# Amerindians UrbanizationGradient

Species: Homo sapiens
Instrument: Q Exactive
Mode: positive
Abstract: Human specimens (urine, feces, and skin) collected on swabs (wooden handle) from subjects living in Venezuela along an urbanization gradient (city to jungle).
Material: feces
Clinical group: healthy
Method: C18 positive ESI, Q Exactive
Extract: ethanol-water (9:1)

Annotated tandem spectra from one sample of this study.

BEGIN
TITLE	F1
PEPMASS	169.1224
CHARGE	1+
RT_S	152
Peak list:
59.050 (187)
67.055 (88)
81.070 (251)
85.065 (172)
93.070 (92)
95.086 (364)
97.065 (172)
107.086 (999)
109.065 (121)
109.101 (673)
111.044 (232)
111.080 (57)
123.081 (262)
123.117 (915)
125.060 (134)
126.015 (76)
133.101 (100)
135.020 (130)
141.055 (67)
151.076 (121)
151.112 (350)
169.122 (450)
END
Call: C10H17O2+; most likely C10H16O2 as [M+H]+. No structure assigned. Estimated probability 0.89.
Peak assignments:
- 59.050 C3H7O+
- 67.055 C5H7+
- 81.070 C6H9+ (C4H8O2 lost)
- 85.065 C5H9O+ (C5H8O lost)
- 93.070 C7H9+ (C3H8O2 lost)
- 95.086 C7H11+ (C3H6O2 lost)
- 97.065 C6H9O+ (C4H8O lost)
- 107.086 C8H11+ (C2H6O2 lost)
- 109.065 C7H9O+ (C3H8O lost)
- 109.101 C8H13+ (C2H4O2 lost)
- 111.044 C6H7O2+ (C4H10 lost)
- 111.080 C7H11O+ (C3H6O lost)
- 123.081 C8H11O+ (C2H6O lost)
- 123.117 C9H15+ (CH2O2 lost)
- 125.060 C7H9O2+ (C3H8 lost)
- 133.101 C10H13+ (2 H2O lost)
- 151.112 C10H15O+ (H2O lost)
- 169.122 precursor
Candidates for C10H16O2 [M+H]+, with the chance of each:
- 0.10 diosphenol, CC1=C(O)C(=O)C(C(C)C)CC1
- 0.05 Geranic acid, CC(C)=CCCC(C)=CC(=O)O
- 0.04 Massoia lactone, CCCCCC1CC=CC(=O)O1
- 0.81 something else

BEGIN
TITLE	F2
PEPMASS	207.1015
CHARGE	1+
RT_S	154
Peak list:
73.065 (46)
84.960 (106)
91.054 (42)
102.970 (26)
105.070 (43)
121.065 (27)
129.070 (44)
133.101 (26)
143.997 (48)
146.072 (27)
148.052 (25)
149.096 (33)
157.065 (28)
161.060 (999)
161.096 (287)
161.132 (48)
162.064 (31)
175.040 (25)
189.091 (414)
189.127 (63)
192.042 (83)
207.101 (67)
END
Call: Composition C12H15O3+; not identified further. Likely class: Benzofurans. Estimated probability 1.00.
Peak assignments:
- 73.065 C4H9O+
- 91.054 C7H7+
- 105.070 C8H9+
- 129.070 C10H9+ (C2H6O3 lost)
- 161.060 C10H9O2+ (C2H6O lost)
- 161.096 C11H13O+ (CH2O2 lost)
- 189.091 C12H13O2+ (H2O lost)
- 207.101 precursor

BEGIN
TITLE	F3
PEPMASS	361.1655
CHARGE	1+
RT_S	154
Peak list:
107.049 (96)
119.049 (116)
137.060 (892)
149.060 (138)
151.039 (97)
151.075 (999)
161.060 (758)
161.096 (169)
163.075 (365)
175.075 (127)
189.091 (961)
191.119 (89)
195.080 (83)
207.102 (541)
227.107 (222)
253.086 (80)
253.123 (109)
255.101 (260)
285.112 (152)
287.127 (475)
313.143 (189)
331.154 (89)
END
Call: Composition C20H25O6+; not identified further. Estimated probability 1.00.
Peak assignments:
- 107.049 C7H7O+
- 119.049 C8H7O+
- 137.060 C8H9O2+
- 149.060 C9H9O2+
- 151.039 C8H7O3+
- 151.075 C9H11O2+
- 161.060 C10H9O2+
- 161.096 C11H13O+
- 163.075 C10H11O2+
- 175.075 C11H11O2+
- 189.091 C12H13O2+
- 195.080 C14H11O+
- 207.102 C12H15O3+
- 227.107 C15H15O2+
- 253.123 C17H17O2+
- 255.101 C16H15O3+
- 285.112 C17H17O4+ (C3H8O2 lost)
- 287.127 C17H19O4+ (C3H6O2 lost)
- 313.143 C19H21O4+ (CH4O2 lost)
- 331.154 C19H23O5+ (CH2O lost)

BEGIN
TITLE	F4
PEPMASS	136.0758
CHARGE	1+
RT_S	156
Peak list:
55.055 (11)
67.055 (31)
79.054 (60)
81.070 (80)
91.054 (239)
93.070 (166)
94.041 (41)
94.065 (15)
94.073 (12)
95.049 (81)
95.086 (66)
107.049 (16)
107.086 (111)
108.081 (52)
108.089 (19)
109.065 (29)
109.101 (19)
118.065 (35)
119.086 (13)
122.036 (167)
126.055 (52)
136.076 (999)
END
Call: Composition C8H10NO+; not identified further. Estimated probability 1.00.
Peak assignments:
- 55.055 C4H7+ (C4H3NO lost)
- 67.055 C5H7+ (C3H3NO lost)
- 79.054 C6H7+ (C2H3NO lost)
- 81.070 C6H9+ (C2HNO lost)
- 91.054 C7H7+ (CH3NO lost)
- 93.070 C7H9+ (HNCO lost)
- 94.041 C6H6O+•
- 94.065 C6H8N+ (C2H2O lost)
- 95.049 C6H7O+ (C2H3N lost)
- 107.049 C7H7O+ (CH3N lost)
- 108.081 C7H10N+ (CO lost)
- 109.065 C7H9O+ (HCN lost)
- 118.065 C8H8N+ (H2O lost)
- 136.076 precursor

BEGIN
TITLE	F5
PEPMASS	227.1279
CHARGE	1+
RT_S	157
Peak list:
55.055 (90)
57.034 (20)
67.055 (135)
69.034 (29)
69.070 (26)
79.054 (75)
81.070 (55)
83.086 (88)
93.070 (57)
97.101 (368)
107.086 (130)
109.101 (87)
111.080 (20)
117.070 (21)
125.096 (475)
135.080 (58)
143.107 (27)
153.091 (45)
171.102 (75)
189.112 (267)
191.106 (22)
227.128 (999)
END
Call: Composition C12H19O4+; not identified further. Estimated probability 1.00.
Peak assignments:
- 55.055 C4H7+
- 57.034 C3H5O+
- 67.055 C5H7+
- 69.034 C4H5O+
- 69.070 C5H9+
- 79.054 C6H7+
- 81.070 C6H9+
- 83.086 C6H11+
- 93.070 C7H9+
- 97.101 C7H13+
- 107.086 C8H11+
- 109.101 C8H13+
- 111.080 C7H11O+
- 117.070 C9H9+
- 125.096 C8H13O+
- 135.080 C9H11O+ (C3H8O3 lost)
- 143.107 C8H15O2+ (C4H4O2 lost)
- 153.091 C9H13O2+ (C3H6O2 lost)
- 171.102 C9H15O3+ (C3H4O lost)
- 189.112 C9H17O4+ (C3H2 lost)
- 191.106 C12H15O2+ (2 H2O lost)
- 227.128 precursor

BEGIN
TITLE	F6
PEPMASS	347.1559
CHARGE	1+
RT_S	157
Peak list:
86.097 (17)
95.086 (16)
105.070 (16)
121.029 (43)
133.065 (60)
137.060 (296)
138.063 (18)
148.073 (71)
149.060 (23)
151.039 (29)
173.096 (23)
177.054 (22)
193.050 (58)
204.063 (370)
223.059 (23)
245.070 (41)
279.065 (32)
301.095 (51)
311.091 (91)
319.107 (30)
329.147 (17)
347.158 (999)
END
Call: Not annotated.

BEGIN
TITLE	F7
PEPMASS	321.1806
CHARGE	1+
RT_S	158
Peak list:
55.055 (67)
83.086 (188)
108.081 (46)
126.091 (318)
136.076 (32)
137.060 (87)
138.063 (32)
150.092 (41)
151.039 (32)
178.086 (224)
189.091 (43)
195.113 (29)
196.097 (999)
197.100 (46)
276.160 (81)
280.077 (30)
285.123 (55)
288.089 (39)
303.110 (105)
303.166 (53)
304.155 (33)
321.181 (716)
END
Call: Ion formula probably C17H25N2O4+. Estimated probability 0.81.
Peak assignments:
- 55.055 C4H7+
- 83.086 C6H11+
- 108.081 C7H10N+
- 126.091 C7H12NO+
- 137.060 C8H9O2+
- 150.092 C9H12NO+
- 178.086 C10H12NO2+
- 189.091 C12H13O2+
- 196.097 C10H14NO3+
- 276.160 C16H22NO3+ (CH3NO lost)
- 321.181 precursor

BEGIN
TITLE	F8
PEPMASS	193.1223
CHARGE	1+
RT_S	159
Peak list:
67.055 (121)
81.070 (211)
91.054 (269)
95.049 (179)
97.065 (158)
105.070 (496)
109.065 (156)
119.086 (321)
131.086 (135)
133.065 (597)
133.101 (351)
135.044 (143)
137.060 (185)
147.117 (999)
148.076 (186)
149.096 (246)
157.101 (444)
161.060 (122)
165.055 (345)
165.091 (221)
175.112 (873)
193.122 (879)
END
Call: Composition C12H17O2+; not identified further. Estimated probability 1.00.
Peak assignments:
- 67.055 C5H7+
- 81.070 C6H9+
- 91.054 C7H7+
- 95.049 C6H7O+ (C6H10O lost)
- 97.065 C6H9O+ (C6H8O lost)
- 105.070 C8H9+ (C4H8O2 lost)
- 109.065 C7H9O+ (C5H8O lost)
- 119.086 C9H11+ (C3H6O2 lost)
- 131.086 C10H11+ (C2H6O2 lost)
- 133.065 C9H9O+ (C3H8O lost)
- 133.101 C10H13+ (C2H4O2 lost)
- 135.044 C8H7O2+ (C4H10 lost)
- 137.060 C8H9O2+ (C4H8 lost)
- 147.117 C11H15+ (CH2O2 lost)
- 149.096 C10H13O+ (C2H4O lost)
- 157.101 C12H13+ (2 H2O lost)
- 165.091 C10H13O2+ (C2H4 lost)
- 175.112 C12H15O+ (H2O lost)
- 193.122 precursor

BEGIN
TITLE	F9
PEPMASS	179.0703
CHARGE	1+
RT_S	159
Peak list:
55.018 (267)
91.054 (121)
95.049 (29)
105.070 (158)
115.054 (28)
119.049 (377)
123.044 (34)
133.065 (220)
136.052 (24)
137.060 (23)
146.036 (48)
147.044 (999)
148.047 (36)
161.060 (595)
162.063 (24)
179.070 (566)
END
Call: Coniferyl aldehyde, C10H10O3, [M+H]+, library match (level 2). SMILES O(C)c1cc(C=CC=O)ccc1O. (Benzenoids / Phenols).
Peak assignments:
- 55.018 C3H3O+
- 91.054 C7H7+ benzyl/tropylium
- 95.049 C6H7O+ (C4H4O2 lost)
- 105.070 C8H9+ (C2H2O3 lost)
- 115.054 C9H7+ (CH2O2 + H2O lost)
- 119.049 C8H7O+ (C2H4O2 lost)
- 123.044 C7H7O2+ (C3H4O lost)
- 133.065 C9H9O+ (CH2O2 lost)
- 137.060 C8H9O2+ (C2H2O lost)
- 147.044 C9H7O2+ coumaroyl acylium
- 161.060 C10H9O2+ (H2O lost)
- 179.070 precursor

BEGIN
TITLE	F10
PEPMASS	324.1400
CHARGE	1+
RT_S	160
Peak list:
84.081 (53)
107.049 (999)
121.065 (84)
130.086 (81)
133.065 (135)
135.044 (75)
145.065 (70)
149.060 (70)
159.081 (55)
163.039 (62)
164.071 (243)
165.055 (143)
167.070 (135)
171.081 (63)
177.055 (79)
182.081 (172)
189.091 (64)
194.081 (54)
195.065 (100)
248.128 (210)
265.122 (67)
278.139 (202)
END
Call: Not annotated.

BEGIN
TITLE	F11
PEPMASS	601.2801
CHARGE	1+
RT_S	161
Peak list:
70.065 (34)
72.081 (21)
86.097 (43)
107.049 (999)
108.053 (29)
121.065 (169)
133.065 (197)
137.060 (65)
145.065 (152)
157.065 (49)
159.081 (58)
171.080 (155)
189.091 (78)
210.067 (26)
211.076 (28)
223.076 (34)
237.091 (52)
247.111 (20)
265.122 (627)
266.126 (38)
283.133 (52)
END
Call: Unknown.

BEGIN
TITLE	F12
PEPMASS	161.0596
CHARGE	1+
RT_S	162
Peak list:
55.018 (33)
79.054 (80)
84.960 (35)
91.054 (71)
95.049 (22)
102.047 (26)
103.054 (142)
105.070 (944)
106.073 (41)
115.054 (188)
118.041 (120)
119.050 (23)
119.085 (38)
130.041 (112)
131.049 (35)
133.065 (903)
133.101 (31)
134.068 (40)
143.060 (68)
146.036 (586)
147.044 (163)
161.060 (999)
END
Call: Composition C10H9O2+; not identified further. Likely class: Cinnamic acids and derivatives. Estimated probability 1.00. May be an in-source fragment of F9.
Peak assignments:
- 79.054 C6H7+ (C4H2O2 lost)
- 91.054 C7H7+ (C3H2O2 lost)
- 103.054 C8H7+ (C2H2O2 lost)
- 105.070 C8H9+ (C2O2 lost)
- 115.054 C9H7+ (CH2O2 lost)
- 118.041 C8H6O+•
- 130.041 C9H6O+•
- 133.065 C9H9O+ (CO lost)
- 146.036 C9H6O2+•
- 147.044 C9H7O2+ (CH2 lost)
- 161.060 precursor

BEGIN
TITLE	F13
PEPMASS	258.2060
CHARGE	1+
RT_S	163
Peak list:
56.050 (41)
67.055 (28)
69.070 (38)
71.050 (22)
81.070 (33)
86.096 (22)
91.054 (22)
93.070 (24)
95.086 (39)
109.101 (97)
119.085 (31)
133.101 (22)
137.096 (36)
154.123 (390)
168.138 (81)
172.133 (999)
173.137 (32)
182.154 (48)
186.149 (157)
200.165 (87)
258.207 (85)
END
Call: Composition C14H28NO3+; not identified further. Estimated probability 0.99.
Peak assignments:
- 56.050 C3H6N+
- 109.101 C8H13+
- 154.123 C9H16NO+
- 168.138 C10H18NO+ (C4H10O2 lost)
- 172.133 C9H18NO2+ (C5H10O lost)
- 182.154 C11H20NO+ (C3H8O2 lost)
- 186.149 C10H20NO2+ (C4H8O lost)
- 200.165 C11H22NO2+ (C3H6O lost)
- 258.207 precursor

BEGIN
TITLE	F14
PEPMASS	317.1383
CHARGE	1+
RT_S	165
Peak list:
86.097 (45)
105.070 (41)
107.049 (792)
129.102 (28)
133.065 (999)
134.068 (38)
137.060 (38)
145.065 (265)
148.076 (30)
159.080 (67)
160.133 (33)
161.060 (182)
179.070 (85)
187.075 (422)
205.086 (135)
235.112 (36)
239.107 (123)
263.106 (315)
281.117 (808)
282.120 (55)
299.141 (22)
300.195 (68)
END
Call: C18H21O5+; most likely C18H20O5 as [M+H]+. No structure assigned. Estimated probability 0.97.
Peak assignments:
- 105.070 C8H9+
- 107.049 C7H7O+
- 133.065 C9H9O+
- 145.065 C10H9O+
- 159.080 C11H11O+
- 161.060 C10H9O2+
- 179.070 C10H11O3+
- 187.075 C12H11O2+
- 205.086 C12H13O3+
- 239.107 C16H15O2+ (C2H6O3 lost)
- 263.106 C18H15O2+ (3 H2O lost)
- 281.117 C18H17O3+ (2 H2O lost)

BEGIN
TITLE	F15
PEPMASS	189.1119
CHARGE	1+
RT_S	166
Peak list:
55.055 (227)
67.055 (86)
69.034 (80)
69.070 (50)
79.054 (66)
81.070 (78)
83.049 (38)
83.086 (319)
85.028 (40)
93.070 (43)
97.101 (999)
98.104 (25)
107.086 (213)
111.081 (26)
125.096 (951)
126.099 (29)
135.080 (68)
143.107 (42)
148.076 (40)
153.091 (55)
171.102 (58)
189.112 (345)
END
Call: C9H17O4+; most likely C9H16O4 as [M+H]+. No structure assigned. Likely class: Fatty Acyls. Estimated probability 0.98.
Peak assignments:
- 55.055 C4H7+
- 67.055 C5H7+
- 69.034 C4H5O+
- 69.070 C5H9+
- 79.054 C6H7+
- 81.070 C6H9+
- 83.086 C6H11+
- 93.070 C7H9+ (C2H8O4 lost)
- 97.101 C7H13+ (C2H4O4 lost)
- 107.086 C8H11+ (CH6O4 lost)
- 125.096 C8H13O+ (CH2O2 + H2O lost)
- 135.080 C9H11O+ (3 H2O lost)
- 143.107 C8H15O2+ (CH2O2 lost)
- 153.091 C9H13O2+ (2 H2O lost)
- 171.102 C9H15O3+ (H2O lost)
- 189.112 precursor
Candidates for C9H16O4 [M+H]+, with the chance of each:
- 0.43 Azelaic acid, O=C(O)CCCCCCCC(=O)O
- 0.03 3-ethylheptanedioic acid, CCC(CCCC(=O)O)CC(=O)O
- 0.03 3,4-dimethylheptanedioic acid, CC(CCC(=O)O)C(C)CC(=O)O
- 0.51 something else

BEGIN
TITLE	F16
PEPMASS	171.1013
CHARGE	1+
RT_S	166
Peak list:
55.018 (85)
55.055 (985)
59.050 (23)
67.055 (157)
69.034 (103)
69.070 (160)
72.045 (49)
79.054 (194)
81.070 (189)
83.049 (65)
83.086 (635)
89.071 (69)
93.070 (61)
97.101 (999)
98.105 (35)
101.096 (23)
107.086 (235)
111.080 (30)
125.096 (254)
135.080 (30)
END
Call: Composition C9H15O3+; not identified further. Likely class: Lactones. Estimated probability 1.00.
Peak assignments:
- 55.018 C3H3O+
- 55.055 C4H7+
- 67.055 C5H7+
- 69.034 C4H5O+
- 69.070 C5H9+
- 79.054 C6H7+ (C3H8O3 lost)
- 81.070 C6H9+ (C3H6O3 lost)
- 83.049 C5H7O+ (C4H8O2 lost)
- 83.086 C6H11+ (C3H4O3 lost)
- 93.070 C7H9+ (C2H6O3 lost)
- 97.101 C7H13+ (C2H2O3 lost)
- 107.086 C8H11+ (CH2O2 + H2O lost)
- 125.096 C8H13O+ (CH2O2 lost)

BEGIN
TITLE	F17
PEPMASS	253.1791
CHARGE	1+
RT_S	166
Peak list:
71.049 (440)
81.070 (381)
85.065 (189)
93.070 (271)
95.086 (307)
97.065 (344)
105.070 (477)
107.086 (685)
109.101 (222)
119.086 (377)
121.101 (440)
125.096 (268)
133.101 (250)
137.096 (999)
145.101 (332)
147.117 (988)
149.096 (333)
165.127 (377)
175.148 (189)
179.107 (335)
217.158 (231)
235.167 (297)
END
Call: Composition C15H25O3+; not identified further. Estimated probability 1.00.
Peak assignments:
- 71.049 C4H7O+
- 81.070 C6H9+
- 85.065 C5H9O+
- 93.070 C7H9+
- 95.086 C7H11+
- 97.065 C6H9O+
- 105.070 C8H9+
- 107.086 C8H11+
- 109.101 C8H13+
- 119.086 C9H11+
- 125.096 C8H13O+
- 133.101 C10H13+
- 137.096 C9H13O+
- 147.117 C11H15+
- 149.096 C10H13O+
- 165.127 C11H17O+ (C4H8O2 lost)
- 175.148 C13H19+ (C2H6O3 lost)
- 179.107 C11H15O2+ (C4H10O lost)
- 217.158 C15H21O+ (2 H2O lost)

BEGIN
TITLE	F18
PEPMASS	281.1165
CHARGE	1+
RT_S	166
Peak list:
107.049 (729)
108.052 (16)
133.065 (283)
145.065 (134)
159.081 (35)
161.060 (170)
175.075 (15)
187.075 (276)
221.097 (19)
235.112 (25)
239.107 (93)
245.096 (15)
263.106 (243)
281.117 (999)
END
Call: Composition C18H17O3+; not identified further. Estimated probability 1.00. Co-elutes with F14, which gives this ion as a fragment: possibly formed in the source.
Peak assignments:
- 107.049 C7H7O+
- 133.065 C9H9O+
- 145.065 C10H9O+
- 159.081 C11H11O+
- 161.060 C10H9O2+
- 187.075 C12H11O2+ (C6H6O lost)
- 239.107 C16H15O2+ (C2H2O lost)
- 263.106 C18H15O2+ (H2O lost)
- 281.117 precursor

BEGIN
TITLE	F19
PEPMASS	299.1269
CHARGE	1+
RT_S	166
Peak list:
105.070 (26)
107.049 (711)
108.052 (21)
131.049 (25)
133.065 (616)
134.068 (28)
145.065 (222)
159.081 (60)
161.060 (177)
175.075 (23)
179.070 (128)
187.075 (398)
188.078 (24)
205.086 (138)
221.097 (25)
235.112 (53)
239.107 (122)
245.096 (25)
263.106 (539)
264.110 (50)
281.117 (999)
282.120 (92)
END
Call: [M+H]+, C18H18O4, O=C1OCC(Cc2cccc(O)c2)C1Cc1cccc(O)c1, Enterolactone [level 2]. (Furanoid lignans).
Peak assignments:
- 107.049 C7H7O+
- 133.065 C9H9O+
- 145.065 C10H9O+
- 159.081 C11H11O+
- 161.060 C10H9O2+
- 179.070 C10H11O3+
- 187.075 C12H11O2+
- 205.086 C12H13O3+ (C6H6O lost)
- 235.112 C17H15O+ (CH2O2 + H2O lost)
- 239.107 C16H15O2+ (C2H4O2 lost)
- 263.106 C18H15O2+ (2 H2O lost)
- 281.117 C18H17O3+ (H2O lost)

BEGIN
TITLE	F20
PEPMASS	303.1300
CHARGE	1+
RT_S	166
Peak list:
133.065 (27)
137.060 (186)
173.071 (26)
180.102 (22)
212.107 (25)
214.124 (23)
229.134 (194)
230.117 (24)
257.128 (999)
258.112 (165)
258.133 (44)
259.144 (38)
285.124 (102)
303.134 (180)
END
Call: Not annotated.

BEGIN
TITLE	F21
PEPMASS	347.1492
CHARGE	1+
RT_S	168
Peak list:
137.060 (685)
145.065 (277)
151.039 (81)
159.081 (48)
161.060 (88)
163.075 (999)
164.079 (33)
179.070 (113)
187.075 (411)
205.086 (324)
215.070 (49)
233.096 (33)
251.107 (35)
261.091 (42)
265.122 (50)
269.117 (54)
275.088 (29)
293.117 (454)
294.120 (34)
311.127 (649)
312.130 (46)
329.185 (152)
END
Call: Composition C19H23O6+; not identified further. Estimated probability 0.99.
Peak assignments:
- 137.060 C8H9O2+
- 145.065 C10H9O+
- 151.039 C8H7O3+
- 159.081 C11H11O+
- 161.060 C10H9O2+
- 163.075 C10H11O2+
- 179.070 C10H11O3+
- 187.075 C12H11O2+
- 205.086 C12H13O3+
- 215.070 C13H11O3+
- 261.091 C18H13O2+ (CH10O4 lost)
- 265.122 C18H17O2+ (CH6O4 lost)
- 269.117 C17H17O3+ (C2H6O3 lost)
- 293.117 C19H17O3+ (3 H2O lost)
- 311.127 C19H19O4+ (2 H2O lost)

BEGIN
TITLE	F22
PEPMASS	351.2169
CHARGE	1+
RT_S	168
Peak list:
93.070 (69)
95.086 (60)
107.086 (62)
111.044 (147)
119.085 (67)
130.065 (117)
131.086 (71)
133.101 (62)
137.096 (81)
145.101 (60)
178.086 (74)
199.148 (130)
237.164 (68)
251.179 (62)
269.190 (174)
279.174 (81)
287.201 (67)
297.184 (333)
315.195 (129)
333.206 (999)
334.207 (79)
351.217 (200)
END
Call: C20H31O5+; most likely C20H30O5 as [M+H]+. No structure assigned. Estimated probability 0.92.
Peak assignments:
- 93.070 C7H9+
- 95.086 C7H11+
- 107.086 C8H11+
- 111.044 C6H7O2+
- 119.085 C9H11+
- 131.086 C10H11+
- 133.101 C10H13+
- 137.096 C9H13O+
- 145.101 C11H13+
- 199.148 C15H19+
- 237.164 C18H21+
- 251.179 C19H23+
- 269.190 C19H25O+ (CH6O4 lost)
- 279.174 C20H23O+ (H8O4 lost)
- 287.201 C19H27O2+ (CH2O2 + H2O lost)
- 297.184 C20H25O2+ (3 H2O lost)
- 315.195 C20H27O3+ (2 H2O lost)
- 333.206 C20H29O4+ (H2O lost)
- 351.217 precursor

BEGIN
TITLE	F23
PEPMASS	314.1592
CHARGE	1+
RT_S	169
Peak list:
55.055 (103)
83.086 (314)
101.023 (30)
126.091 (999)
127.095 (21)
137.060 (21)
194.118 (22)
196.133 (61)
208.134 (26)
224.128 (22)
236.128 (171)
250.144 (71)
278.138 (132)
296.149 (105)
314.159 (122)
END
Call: Composition C15H24NO6+; not identified further. Likely class: Carboxylic acids and derivatives. Estimated probability 0.97.
Peak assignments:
- 55.055 C4H7+
- 83.086 C6H11+
- 126.091 C7H12NO+
- 196.133 C11H18NO2+
- 236.128 C13H18NO3+ (C2H6O3 lost)
- 250.144 C14H20NO3+ (CH2O2 + H2O lost)
- 278.138 C15H20NO4+ (2 H2O lost)
- 296.149 C15H22NO5+ (H2O lost)
- 314.159 precursor

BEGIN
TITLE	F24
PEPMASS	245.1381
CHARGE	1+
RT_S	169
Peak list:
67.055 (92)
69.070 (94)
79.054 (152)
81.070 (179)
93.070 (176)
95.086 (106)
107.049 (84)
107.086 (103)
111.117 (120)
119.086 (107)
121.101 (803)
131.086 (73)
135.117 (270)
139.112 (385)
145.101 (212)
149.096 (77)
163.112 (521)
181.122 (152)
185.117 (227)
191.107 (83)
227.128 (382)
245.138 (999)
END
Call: C12H21O5+; most likely C12H20O5 as [M+H]+. No structure assigned. Estimated probability 0.94.
Peak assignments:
- 67.055 C5H7+
- 69.070 C5H9+
- 79.054 C6H7+
- 81.070 C6H9+
- 93.070 C7H9+
- 95.086 C7H11+
- 107.049 C7H7O+
- 107.086 C8H11+
- 111.117 C8H15+
- 119.086 C9H11+
- 131.086 C10H11+
- 135.117 C10H15+
- 139.112 C9H15O+
- 145.101 C11H13+
- 149.096 C10H13O+ (C2H8O4 lost)
- 163.112 C11H15O+ (CH6O4 lost)
- 181.122 C11H17O2+ (CH2O2 + H2O lost)
- 185.117 C10H17O3+ (C2H4O2 lost)
- 191.107 C12H15O2+ (3 H2O lost)
- 227.128 C12H19O4+ (H2O lost)
- 245.138 precursor
Candidates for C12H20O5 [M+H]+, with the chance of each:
- 0.09 Pandangolide 1a, CC1CCCCCC(O)C(=O)C(O)CC(=O)O1
- 0.05 6-[5-(carboxymethyl)oxolan-2-yl]hexanoic acid, O=C(O)CCCCCC1CCC(CC(=O)O)O1
- 0.03 O=C(O)CCCCCCCC1OC(=O)CC1O
- 0.83 something else

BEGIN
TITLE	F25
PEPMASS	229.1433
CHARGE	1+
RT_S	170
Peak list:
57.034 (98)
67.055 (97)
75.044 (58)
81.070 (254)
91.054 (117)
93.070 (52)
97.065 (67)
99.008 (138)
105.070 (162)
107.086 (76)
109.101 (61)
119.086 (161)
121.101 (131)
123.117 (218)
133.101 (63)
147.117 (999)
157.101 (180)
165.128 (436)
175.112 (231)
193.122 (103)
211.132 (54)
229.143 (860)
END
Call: Level 3: C12H20O4 | [M+H]+ | FA 12:2;O2 or isomer. Compound class: fatty acid.
Peak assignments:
- 57.034 C3H5O+
- 67.055 C5H7+
- 81.070 C6H9+
- 91.054 C7H7+
- 93.070 C7H9+
- 97.065 C6H9O+
- 105.070 C8H9+
- 107.086 C8H11+
- 109.101 C8H13+
- 119.086 C9H11+
- 123.117 C9H15+
- 133.101 C10H13+ (C2H8O4 lost)
- 147.117 C11H15+ (CH6O4 lost)
- 157.101 C12H13+ (H8O4 lost)
- 165.128 C11H17O+ (CH2O2 + H2O lost)
- 175.112 C12H15O+ (3 H2O lost)
- 193.122 C12H17O2+ (2 H2O lost)
- 229.143 precursor
